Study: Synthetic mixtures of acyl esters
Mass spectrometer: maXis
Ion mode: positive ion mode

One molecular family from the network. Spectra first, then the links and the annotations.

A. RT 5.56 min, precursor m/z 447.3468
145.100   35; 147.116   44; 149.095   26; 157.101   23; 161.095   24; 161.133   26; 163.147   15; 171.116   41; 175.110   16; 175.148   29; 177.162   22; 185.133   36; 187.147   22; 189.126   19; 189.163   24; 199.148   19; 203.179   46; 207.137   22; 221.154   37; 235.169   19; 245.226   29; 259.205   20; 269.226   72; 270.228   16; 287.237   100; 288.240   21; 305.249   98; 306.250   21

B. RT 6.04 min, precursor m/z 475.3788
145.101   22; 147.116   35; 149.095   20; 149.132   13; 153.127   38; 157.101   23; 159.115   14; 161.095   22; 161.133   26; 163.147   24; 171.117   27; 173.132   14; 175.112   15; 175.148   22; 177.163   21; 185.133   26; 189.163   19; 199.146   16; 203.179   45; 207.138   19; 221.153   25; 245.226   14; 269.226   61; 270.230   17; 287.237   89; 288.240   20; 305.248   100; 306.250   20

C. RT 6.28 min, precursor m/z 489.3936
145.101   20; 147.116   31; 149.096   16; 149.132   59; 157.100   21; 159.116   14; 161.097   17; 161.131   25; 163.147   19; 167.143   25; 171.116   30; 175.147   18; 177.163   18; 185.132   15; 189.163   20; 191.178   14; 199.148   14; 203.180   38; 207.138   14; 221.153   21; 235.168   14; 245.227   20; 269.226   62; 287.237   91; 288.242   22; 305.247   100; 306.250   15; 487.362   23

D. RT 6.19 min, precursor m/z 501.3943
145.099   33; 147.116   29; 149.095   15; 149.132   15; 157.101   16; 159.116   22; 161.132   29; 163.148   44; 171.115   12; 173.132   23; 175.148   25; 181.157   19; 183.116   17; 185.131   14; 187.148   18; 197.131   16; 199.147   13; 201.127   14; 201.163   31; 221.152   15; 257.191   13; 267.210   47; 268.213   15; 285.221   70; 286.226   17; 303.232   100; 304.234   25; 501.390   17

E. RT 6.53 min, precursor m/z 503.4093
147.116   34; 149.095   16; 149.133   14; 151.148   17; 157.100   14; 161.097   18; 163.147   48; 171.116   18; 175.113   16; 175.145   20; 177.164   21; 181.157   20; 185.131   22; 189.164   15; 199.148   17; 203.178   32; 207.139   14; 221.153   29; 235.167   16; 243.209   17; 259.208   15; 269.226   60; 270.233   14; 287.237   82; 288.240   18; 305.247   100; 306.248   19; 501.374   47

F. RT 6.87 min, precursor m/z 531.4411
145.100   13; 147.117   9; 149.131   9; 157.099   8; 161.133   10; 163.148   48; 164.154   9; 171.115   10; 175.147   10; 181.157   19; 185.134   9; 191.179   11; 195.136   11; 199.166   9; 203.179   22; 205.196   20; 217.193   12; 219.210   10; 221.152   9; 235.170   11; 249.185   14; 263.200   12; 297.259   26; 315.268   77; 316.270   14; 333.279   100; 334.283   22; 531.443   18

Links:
E vs B: delta m/z 28.031, +C2H4
E vs C: delta m/z 14.016, +CH2
E vs D: delta m/z 2.015, +H2
F vs E: delta m/z 28.032, +C2H4
B vs A: delta m/z 28.032, +C2H4

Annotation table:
E: [M+H]+ of *OC(CCCCCCCCC)CC(=O)O with * = one 20:4 acyl chain, C32H54O4; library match, given at the level the spectrum supports.
B: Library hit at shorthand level: FA 20:4 ester of 3-hydroxydecanoic acid | C30H50O4 | [M+H]+. Compound class: fatty acid ester.
C: Lipid *OC(CCCCCCCC)CC(=O)O with * = one 20:4 acyl chain (C31H52O4, [M+H]+), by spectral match. The chain is known only by its carbons and double bonds.
D: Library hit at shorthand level: *OC(CCCCCCCCC)CC(=O)O with * = one 20:5 acyl chain | C32H52O4 | [M+H]+.
F: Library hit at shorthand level: *OC(CCCCCCCCC)CC(=O)O with * = one 22:4 acyl chain | C34H58O4 | [M+H]+.
A: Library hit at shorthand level: *OC(CCCCC)CC(=O)O with * = one 20:4 acyl chain | C28H46O4 | [M+H]+.
